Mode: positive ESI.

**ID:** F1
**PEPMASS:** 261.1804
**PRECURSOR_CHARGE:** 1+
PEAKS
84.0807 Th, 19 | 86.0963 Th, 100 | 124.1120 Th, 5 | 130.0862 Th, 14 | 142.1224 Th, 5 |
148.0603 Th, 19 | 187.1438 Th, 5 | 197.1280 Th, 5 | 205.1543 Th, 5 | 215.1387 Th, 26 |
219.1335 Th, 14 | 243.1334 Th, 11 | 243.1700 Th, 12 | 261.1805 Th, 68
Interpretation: Likely formula C12H24N2O4 ([M+H]+, ion C12H25N2O4+). Class: Carboxylic acids and derivatives. Estimated probability 0.92. Observed at 412 s.
Annotated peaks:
- 261.1805 C12H25N2O4+ (precursor)
- 243.1700 C12H23N2O3+ (loss of H2O)
- 219.1335 C9H19N2O4+ (loss of C3H6)
- 215.1387 C10H19N2O3+ (loss of C2H6O)
- 205.1543 C9H21N2O3+ (loss of C3H4O)
- 197.1280 C10H17N2O2+ (loss of C2H8O2)
- 187.1438 C9H19N2O2+ (loss of C3H6O2)
- 148.0603 C5H10NO4+ (loss of C7H15N)
- 142.1224 C8H16NO+ (loss of C4H9NO3)
- 130.0862 C6H12NO2+ (loss of C6H13NO2)
- 124.1120 C8H14N+ (loss of C4H11NO4)
- 86.0963 C5H12N+ (loss of C7H13NO4)
- 84.0807 C5H10N+ (loss of C7H15NO4)

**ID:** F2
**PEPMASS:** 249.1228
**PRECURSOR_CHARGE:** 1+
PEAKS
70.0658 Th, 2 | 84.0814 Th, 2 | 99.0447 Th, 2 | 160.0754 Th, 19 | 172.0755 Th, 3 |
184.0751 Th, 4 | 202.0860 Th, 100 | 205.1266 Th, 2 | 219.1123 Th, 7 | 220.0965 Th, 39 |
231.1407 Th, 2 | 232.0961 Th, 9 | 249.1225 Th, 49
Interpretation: Likely formula C13H16N2O3 ([M+H]+, ion C13H17N2O3+). Estimated probability 0.72. Observed at 407 s.
Annotated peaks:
- 249.1225 C13H17N2O3+ (precursor)
- 232.0961 C13H14NO3+ (loss of NH3)
- 220.0965 C12H14NO3+ (loss of CH3N)
- 219.1123 C12H15N2O2+ (loss of CH2O)
- 202.0860 C12H12NO2+ (loss of CH5NO)
- 160.0754 C10H10NO+ (loss of C3H7NO2)

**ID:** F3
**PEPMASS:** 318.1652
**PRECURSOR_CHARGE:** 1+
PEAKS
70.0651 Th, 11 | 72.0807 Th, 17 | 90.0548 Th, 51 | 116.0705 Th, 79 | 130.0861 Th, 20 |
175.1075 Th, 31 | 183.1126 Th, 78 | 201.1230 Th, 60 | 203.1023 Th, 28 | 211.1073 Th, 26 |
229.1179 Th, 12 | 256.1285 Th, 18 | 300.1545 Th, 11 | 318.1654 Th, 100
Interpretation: Likely formula C13H23N3O6 ([M+H]+, ion C13H24N3O6+). Class: Carboxylic acids and derivatives. Estimated probability 0.98. Observed at 408 s.
Annotated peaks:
- 318.1654 C13H24N3O6+ (precursor)
- 300.1545 C13H22N3O5+ (loss of H2O)
- 256.1285 C11H18N3O4+ (loss of C2H6O2)
- 229.1179 C10H17N2O4+ (loss of C3H7NO2)
- 211.1073 C10H15N2O3+ (loss of C3H9NO3)
- 203.1023 C8H15N2O4+ (loss of C5H9NO2)
- 201.1230 C9H17N2O3+ (loss of C4H7NO3)
- 183.1126 C9H15N2O2+ (loss of C4H9NO4)
- 175.1075 C7H15N2O3+ (loss of C6H9NO3)
- 130.0861 C6H12NO2+ (loss of C7H12N2O4)
- 116.0705 C5H10NO2+
- 90.0548 C3H8NO2+
- 72.0807 C4H10N+
- 70.0651 C4H8N+
Chance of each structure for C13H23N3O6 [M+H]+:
- Thr-Thr-Pro, CC(O)C(N)C(=O)NC(C(=O)N1CCCC1C(=O)O)C(C)O: 0.35
- other: 0.65

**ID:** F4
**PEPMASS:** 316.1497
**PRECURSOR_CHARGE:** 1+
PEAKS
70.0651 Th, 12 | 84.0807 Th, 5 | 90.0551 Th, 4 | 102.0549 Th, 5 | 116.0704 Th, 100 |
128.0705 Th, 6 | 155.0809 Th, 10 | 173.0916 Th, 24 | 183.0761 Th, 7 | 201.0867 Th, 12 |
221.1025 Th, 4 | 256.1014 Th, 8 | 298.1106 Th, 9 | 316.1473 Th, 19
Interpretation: Likely formula C13H21N3O6 ([M+H]+, ion C13H22N3O6+). Class: Polypeptides. Estimated probability 0.97. Observed at 412 s.
Annotated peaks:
- 316.1473 C13H22N3O6+ (precursor)
- 201.0867 C8H13N2O4+ (loss of C5H9NO2)
- 183.0761 C8H11N2O3+ (loss of C5H11NO3)
- 173.0916 C7H13N2O3+ (loss of C6H9NO3)
- 155.0809 C7H11N2O2+ (loss of C6H11NO4)
- 128.0705 C6H10NO2+ (loss of C7H12N2O4)
- 116.0704 C5H10NO2+
- 102.0549 C4H8NO2+
- 90.0551 C3H8NO2+
- 84.0807 C5H10N+
- 70.0651 C4H8N+
Chance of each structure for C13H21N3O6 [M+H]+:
- Glu-Ala-Pro, CC(NC(=O)C(N)CCC(=O)O)C(=O)N1CCCC1C(=O)O: 0.48
- other: 0.52

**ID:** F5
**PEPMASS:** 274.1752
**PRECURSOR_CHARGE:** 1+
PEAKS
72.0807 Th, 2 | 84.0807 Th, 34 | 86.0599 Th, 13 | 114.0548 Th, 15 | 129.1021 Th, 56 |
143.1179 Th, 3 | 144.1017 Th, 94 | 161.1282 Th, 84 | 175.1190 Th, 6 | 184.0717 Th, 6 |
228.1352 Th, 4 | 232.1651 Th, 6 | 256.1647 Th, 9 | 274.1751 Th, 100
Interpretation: Likely formula C12H23N3O4 ([M+H]+, ion C12H24N3O4+). Class: Carboxylic acids and derivatives. Estimated probability 0.95. Observed at 414 s.
Annotated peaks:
- 274.1751 C12H24N3O4+ (precursor)
- 256.1647 C12H22N3O3+ (loss of H2O)
- 232.1651 C10H22N3O3+ (loss of C2H2O)
- 161.1282 C7H17N2O2+ (loss of C5H7NO2)
- 144.1017 C7H14NO2+ (loss of C5H10N2O2)
- 129.1021 C6H13N2O+ (loss of C6H11NO3)
- 114.0548 C5H8NO2+ (loss of C7H16N2O2)
- 86.0599 C4H8NO+ (loss of C8H16N2O3)
- 84.0807 C5H10N+ (loss of C7H14N2O4)

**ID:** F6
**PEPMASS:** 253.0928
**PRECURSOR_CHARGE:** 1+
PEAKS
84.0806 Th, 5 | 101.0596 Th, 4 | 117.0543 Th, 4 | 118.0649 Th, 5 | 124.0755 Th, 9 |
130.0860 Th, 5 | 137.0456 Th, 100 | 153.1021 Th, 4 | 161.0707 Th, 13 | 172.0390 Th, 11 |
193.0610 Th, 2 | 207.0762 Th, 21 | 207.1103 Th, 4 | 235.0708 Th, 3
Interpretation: Likely formula C10H12N4O4 ([M+H]+, ion C10H13N4O4+). Estimated probability 0.99. Observed at 416 s.
Annotated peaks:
- 161.0707 C9H9N2O+ (loss of CH4N2O3)
- 153.1021 C8H13N2O+ (loss of C2N2O3)
- 137.0456 C5H5N4O+ (loss of C5H8O3)
- 124.0755 C7H10NO+ (loss of C3H3N3O3)
- 118.0649 C8H8N+ (loss of C2H5N3O4)
- 84.0806 C5H10N+ (loss of C5H3N3O4)
Chance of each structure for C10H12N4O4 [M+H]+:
- Deoxyinosine, O=c1[nH]cnc2c1ncn2C1CC(O)C(CO)O1: 0.17
- other: 0.83

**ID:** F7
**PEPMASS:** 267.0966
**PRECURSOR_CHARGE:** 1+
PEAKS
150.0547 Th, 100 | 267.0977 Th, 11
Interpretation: Likely formula C12H14N2O5 ([M+H]+, ion C12H15N2O5+). Estimated probability 0.98. Observed at 414 s.
Annotated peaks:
- 267.0977 C12H15N2O5+ (precursor)
- 150.0547 C8H8NO2+ (loss of C4H7NO3)
Chance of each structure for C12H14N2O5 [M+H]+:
- O=C(O)CCC(=O)NC(Cc1ccncc1)C(=O)O (in silico): 0.16
- other: 0.84

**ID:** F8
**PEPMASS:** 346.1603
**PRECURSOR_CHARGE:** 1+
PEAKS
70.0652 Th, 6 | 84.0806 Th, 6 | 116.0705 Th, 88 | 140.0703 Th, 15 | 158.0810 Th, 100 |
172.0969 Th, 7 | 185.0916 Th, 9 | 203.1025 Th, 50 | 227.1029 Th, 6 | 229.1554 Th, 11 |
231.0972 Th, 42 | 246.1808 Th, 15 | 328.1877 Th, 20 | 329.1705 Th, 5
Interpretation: Likely formula C14H23N3O7 ([M+H]+, ion C14H24N3O7+). Estimated probability 0.98. Observed at 411 s.
Annotated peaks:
- 246.1808 C11H24N3O3+ (loss of C3O4)
- 231.0972 C9H15N2O5+ (loss of C5H9NO2)
- 227.1029 C10H15N2O4+ (loss of C4H9NO3)
- 203.1025 C8H15N2O4+ (loss of C6H9NO3)
- 185.0916 C8H13N2O3+ (loss of C6H11NO4)
- 172.0969 C8H14NO3+ (loss of C6H10N2O4)
- 158.0810 C7H12NO3+ (loss of C7H12N2O4)
- 140.0703 C7H10NO2+
- 116.0705 C5H10NO2+
- 84.0806 C5H10N+
- 70.0652 C4H8N+

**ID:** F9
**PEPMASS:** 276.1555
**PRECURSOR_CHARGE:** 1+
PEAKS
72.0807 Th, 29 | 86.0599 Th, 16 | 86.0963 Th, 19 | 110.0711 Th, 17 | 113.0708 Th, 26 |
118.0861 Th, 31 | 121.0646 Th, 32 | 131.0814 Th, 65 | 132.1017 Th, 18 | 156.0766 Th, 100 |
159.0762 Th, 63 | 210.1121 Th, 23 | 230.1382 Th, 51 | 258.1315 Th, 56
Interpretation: Likely formula C11H21N3O5 ([M+H]+, ion C11H22N3O5+). Estimated probability 0.95. Observed at 411 s.
Annotated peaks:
- 159.0762 C6H11N2O3+ (loss of C5H11NO2)
- 156.0766 C6H10N3O2+ (loss of C5H12O3)
- 132.1017 C6H14NO2+ (loss of C5H8N2O3)
- 131.0814 C5H11N2O2+ (loss of C6H11NO3)
- 121.0646 C8H9O+ (loss of C3H13N3O4)
- 118.0861 C5H12NO2+ (loss of C6H10N2O3)
- 113.0708 C5H9N2O+ (loss of C6H13NO4)
- 110.0711 C5H8N3+ (loss of C6H14O5)
- 86.0963 C5H12N+ (loss of C6H10N2O5)
- 86.0599 C4H8NO+ (loss of C7H14N2O4)
- 72.0807 C4H10N+

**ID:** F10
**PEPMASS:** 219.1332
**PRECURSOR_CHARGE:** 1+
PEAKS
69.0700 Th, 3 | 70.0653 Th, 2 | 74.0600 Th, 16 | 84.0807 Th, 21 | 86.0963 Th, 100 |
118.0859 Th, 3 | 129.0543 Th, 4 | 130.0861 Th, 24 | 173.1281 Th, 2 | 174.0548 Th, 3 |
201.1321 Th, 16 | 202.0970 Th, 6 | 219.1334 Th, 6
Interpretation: Likely formula C9H18N2O4 ([M+H]+, ion C9H19N2O4+). Class: Carboxylic acids and derivatives. Estimated probability 0.99. Observed at 410 s.
Annotated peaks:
- 219.1334 C9H19N2O4+ (precursor)
- 130.0861 C6H12NO2+ (loss of C3H7NO2)
- 129.0543 C6H9O3+ (loss of C3H10N2O)
- 86.0963 C5H12N+ (loss of C4H7NO4)
- 84.0807 C5H10N+ (loss of C4H9NO4)
- 74.0600 C3H8NO+ (loss of C6H11NO3)
Chance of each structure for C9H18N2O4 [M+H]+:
- Leu-Ser, CC(C)CC(N)C(=O)NC(CO)C(=O)O: 0.09
- isoleucylserine, CCC(C)C(N)C(=O)NC(CO)C(=O)O: 0.07
- other: 0.84

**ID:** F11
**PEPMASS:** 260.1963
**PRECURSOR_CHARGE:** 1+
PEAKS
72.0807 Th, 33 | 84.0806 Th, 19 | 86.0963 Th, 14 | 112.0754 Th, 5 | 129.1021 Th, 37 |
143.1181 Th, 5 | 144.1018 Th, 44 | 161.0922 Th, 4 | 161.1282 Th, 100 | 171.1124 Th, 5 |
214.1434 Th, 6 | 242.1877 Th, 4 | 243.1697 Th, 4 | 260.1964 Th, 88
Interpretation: Likely formula C12H25N3O3 ([M+H]+, ion C12H26N3O3+). Class: Carboxylic acids and derivatives. Estimated probability 0.96. Observed at 411 s.
Annotated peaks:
- 260.1964 C12H26N3O3+ (precursor)
- 243.1697 C12H23N2O3+ (loss of NH3)
- 214.1434 C11H20NO3+ (loss of CH6N2)
- 171.1124 C8H15N2O2+ (loss of C4H11NO)
- 161.1282 C7H17N2O2+ (loss of C5H9NO)
- 144.1018 C7H14NO2+ (loss of C5H12N2O)
- 143.1181 C7H15N2O+ (loss of C5H11NO2)
- 129.1021 C6H13N2O+ (loss of C6H13NO2)
- 112.0754 C6H10NO+ (loss of C6H16N2O2)
- 86.0963 C5H12N+ (loss of C7H14N2O3)
- 84.0806 C5H10N+ (loss of C7H16N2O3)
- 72.0807 C4H10N+ (loss of C8H16N2O3)

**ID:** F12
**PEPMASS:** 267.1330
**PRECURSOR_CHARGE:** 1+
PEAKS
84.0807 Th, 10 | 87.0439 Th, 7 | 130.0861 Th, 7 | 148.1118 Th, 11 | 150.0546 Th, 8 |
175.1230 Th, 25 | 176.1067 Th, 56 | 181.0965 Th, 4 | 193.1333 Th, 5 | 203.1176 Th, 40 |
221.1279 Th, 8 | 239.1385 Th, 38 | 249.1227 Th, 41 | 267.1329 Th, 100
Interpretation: The ion is best explained as C13H19N2O4+. Observed at 417 s.
Annotated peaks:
- 267.1329 C13H19N2O4+ (precursor)
- 249.1227 C13H17N2O3+ (loss of H2O)
- 239.1385 C12H19N2O3+ (loss of CO)
- 221.1279 C12H17N2O2+ (loss of CH2O2)
- 203.1176 C12H15N2O+ (loss of CH2O2 + H2O)
- 193.1333 C11H17N2O+ (loss of C2H2O3)
- 181.0965 C9H13N2O2+ (loss of C4H6O2)
- 176.1067 C11H14NO+ (loss of C2H5NO3)
- 175.1230 C11H15N2+ (loss of C2H4O4)
- 150.0546 C8H8NO2+ (loss of C5H11NO2)
- 148.1118 C10H14N+ (loss of C3H5NO4)
- 130.0861 C6H12NO2+ (loss of C7H7NO2)
- 87.0439 C4H7O2+ (loss of C9H12N2O2)
- 84.0807 C5H10N+ (loss of C8H9NO4)

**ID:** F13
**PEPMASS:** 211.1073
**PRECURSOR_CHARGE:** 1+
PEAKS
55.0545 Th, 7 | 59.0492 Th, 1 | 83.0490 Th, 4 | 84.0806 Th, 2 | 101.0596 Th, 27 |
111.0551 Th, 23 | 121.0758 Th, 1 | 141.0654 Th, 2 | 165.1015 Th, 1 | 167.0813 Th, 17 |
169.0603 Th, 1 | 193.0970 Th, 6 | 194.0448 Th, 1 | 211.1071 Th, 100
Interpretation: The ion is C10H15N2O3+. Estimated probability 0.99. Observed at 418 s.
Annotated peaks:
- 211.1071 C10H15N2O3+ (precursor)
- 193.0970 C10H13N2O2+ (loss of H2O)
- 169.0603 C7H9N2O3+ (loss of C3H6)
- 167.0813 C8H11N2O2+ (loss of C2H4O)
- 141.0654 C6H9N2O2+ (loss of C4H6O)
- 121.0758 C7H9N2+ (loss of C3H6O3)
- 111.0551 C5H7N2O+ (loss of C5H8O2)
- 101.0596 C5H9O2+ (loss of C5H6N2O)
- 84.0806 C5H10N+ (loss of C5H5NO3)
- 83.0490 C5H7O+ (loss of C5H8N2O2)
- 59.0492 C3H7O+ (loss of C7H8N2O2)
- 55.0545 C4H7+ (loss of C6H8N2O3)

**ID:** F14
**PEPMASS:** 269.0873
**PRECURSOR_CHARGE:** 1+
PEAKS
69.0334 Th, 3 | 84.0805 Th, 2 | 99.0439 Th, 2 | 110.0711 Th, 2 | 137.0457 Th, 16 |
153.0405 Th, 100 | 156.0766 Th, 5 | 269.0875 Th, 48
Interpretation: Likely formula C10H12N4O5 ([M+H]+, ion C10H13N4O5+). Estimated probability 0.93. Observed at 407 s.
Annotated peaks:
- 269.0875 C10H13N4O5+ (precursor)
- 156.0766 C6H10N3O2+ (loss of C4H3NO3)
- 153.0405 C5H5N4O2+ (loss of C5H8O3)
- 137.0457 C5H5N4O+ (loss of C5H8O4)

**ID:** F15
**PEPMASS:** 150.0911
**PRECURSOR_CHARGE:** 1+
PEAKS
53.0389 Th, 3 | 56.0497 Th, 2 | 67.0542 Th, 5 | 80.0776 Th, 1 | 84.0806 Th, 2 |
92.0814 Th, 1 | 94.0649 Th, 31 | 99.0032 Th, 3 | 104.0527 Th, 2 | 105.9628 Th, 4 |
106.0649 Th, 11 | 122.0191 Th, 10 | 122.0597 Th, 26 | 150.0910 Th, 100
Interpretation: The ion is C9H12NO+. Estimated probability 1.00. Observed at 419 s.
Annotated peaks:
- 150.0910 C9H12NO+ (precursor)
- 122.0597 C7H8NO+ (loss of C2H4)
- 106.0649 C7H8N+ (loss of C2H4O)
- 94.0649 C6H8N+ (loss of C3H4O)
- 84.0806 C5H10N+ (loss of C4H2O)
- 67.0542 C5H7+ (loss of C4H5NO)
- 56.0497 C3H6N+ (loss of C6H6O)
- 53.0389 C4H5+ (loss of C5H7NO)

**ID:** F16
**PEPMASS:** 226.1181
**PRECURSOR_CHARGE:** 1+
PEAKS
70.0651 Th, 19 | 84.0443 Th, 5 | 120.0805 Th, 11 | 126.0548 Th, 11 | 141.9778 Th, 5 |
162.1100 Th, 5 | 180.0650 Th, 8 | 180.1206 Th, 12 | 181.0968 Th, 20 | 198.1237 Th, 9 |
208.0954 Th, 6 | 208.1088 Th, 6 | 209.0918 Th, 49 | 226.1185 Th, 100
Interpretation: Likely formula C10H15N3O3 ([M+H]+, ion C10H16N3O3+). Estimated probability 0.84. Observed at 420 s.
Annotated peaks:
- 226.1185 C10H16N3O3+ (precursor)
- 209.0918 C10H13N2O3+ (loss of NH3)
- 198.1237 C9H16N3O2+ (loss of CO)
- 181.0968 C9H13N2O2+ (loss of CH3NO)
- 180.0650 C9H10NO3+ (loss of CH6N2)
- 126.0548 C6H8NO2+ (loss of C4H8N2O)
- 120.0805 C8H10N+ (loss of C2H6N2O3)
- 84.0443 C4H6NO+ (loss of C6H10N2O2)
- 70.0651 C4H8N+ (loss of C6H8N2O3)
Chance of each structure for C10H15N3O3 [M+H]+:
- NC(=O)CCC1NC(=O)C2CCCN2C1=O (in silico): 0.13
- 5-oxo-N-(pyrrolidine-2-carbonyl)pyrrolidine-2-carboxamide, O=C1CCC(C(=O)NC(=O)C2CCCN2)N1: 0.11
- other: 0.76

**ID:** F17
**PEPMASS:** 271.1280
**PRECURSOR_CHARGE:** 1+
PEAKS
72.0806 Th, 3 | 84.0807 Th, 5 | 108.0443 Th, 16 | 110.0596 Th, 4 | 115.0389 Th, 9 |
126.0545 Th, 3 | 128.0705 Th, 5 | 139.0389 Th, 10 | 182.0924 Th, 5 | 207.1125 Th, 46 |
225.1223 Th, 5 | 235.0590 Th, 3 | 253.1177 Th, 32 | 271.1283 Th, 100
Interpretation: Likely formula C12H18N2O5 ([M+H]+, ion C12H19N2O5+). Class: Carboxylic acids and derivatives. Estimated probability 0.72. Observed at 413 s.
Annotated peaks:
- 271.1283 C12H19N2O5+ (precursor)
- 253.1177 C12H17N2O4+ (loss of H2O)
- 225.1223 C11H17N2O3+ (loss of CH2O2)
- 207.1125 C11H15N2O2+ (loss of CH2O2 + H2O)
- 139.0389 C7H7O3+ (loss of C5H12N2O2)
- 128.0705 C6H10NO2+ (loss of C6H9NO3)
- 126.0545 C6H8NO2+ (loss of C6H11NO3)
- 115.0389 C5H7O3+ (loss of C7H12N2O2)
- 110.0596 C6H8NO+ (loss of C6H11NO4)
- 108.0443 C6H6NO+ (loss of C6H13NO4)
- 84.0807 C5H10N+ (loss of C7H9NO5)
- 72.0806 C4H10N+ (loss of C8H9NO5)
Chance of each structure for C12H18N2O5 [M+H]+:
- CC(C)C(NC(=O)C(N)C(O)c1ccco1)C(=O)O (in silico): 0.13
- other: 0.87

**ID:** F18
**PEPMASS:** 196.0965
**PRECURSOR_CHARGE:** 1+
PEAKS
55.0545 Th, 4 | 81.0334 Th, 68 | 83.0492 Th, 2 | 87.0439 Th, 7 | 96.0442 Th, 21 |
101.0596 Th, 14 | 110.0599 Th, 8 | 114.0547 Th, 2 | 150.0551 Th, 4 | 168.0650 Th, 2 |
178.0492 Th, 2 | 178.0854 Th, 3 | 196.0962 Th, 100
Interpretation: Likely formula C10H13NO3 ([M+H]+, ion C10H14NO3+). Estimated probability 0.73. Observed at 413 s.
Annotated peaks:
- 196.0962 C10H14NO3+ (precursor)
- 178.0854 C10H12NO2+ (loss of H2O)
- 150.0551 C8H8NO2+ (loss of C2H6O)
- 110.0599 C6H8NO+ (loss of C4H6O2)
- 101.0596 C5H9O2+ (loss of C5H5NO)
- 96.0442 C5H6NO+ (loss of C5H8O2)
- 87.0439 C4H7O2+ (loss of C6H7NO)
- 81.0334 C5H5O+ (loss of C5H9NO2)
- 55.0545 C4H7+ (loss of C6H7NO3)

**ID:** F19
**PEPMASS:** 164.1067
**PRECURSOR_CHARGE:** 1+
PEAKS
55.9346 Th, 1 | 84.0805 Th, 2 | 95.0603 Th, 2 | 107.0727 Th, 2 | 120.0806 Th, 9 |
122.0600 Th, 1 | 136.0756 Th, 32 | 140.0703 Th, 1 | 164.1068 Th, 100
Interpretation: The ion is C10H14NO+. Estimated probability 0.99. Observed at 418 s.
Annotated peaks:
- 164.1068 C10H14NO+ (precursor)
- 136.0756 C8H10NO+ (loss of C2H4)
- 120.0806 C8H10N+ (loss of C2H4O)
- 84.0805 C5H10N+ (loss of C5H4O)

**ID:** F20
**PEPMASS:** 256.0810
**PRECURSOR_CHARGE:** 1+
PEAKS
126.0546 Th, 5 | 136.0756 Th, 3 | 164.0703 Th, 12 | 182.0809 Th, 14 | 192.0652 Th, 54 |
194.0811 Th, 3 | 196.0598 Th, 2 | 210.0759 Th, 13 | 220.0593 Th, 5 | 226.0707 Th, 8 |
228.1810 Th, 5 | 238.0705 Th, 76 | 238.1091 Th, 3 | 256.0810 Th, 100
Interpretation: The ion is C11H14NO6+. Class: Carboxylic acids and derivatives. Estimated probability 0.99. Observed at 417 s.
Annotated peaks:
- 256.0810 C11H14NO6+ (precursor)
- 238.0705 C11H12NO5+ (loss of H2O)
- 226.0707 C10H12NO5+ (loss of CH2O)
- 220.0593 C11H10NO4+ (loss of 2 H2O)
- 210.0759 C10H12NO4+ (loss of CH2O2)
- 192.0652 C10H10NO3+ (loss of CH2O2 + H2O)
- 182.0809 C9H12NO3+ (loss of C2H2O3)
- 164.0703 C9H10NO2+ (loss of C2H4O4)
- 126.0546 C6H8NO2+ (loss of C5H6O4)

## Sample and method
Source: Homo sapiens
Preparation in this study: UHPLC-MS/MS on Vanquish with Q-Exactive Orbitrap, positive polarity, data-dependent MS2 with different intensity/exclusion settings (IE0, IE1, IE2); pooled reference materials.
Extract: wet
Method: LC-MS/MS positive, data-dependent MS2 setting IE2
Treatment: omnivore diet
Material: stool
Data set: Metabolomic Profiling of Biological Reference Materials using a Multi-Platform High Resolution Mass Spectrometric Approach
Tags: Metabolomics, Biofluid
MassIVE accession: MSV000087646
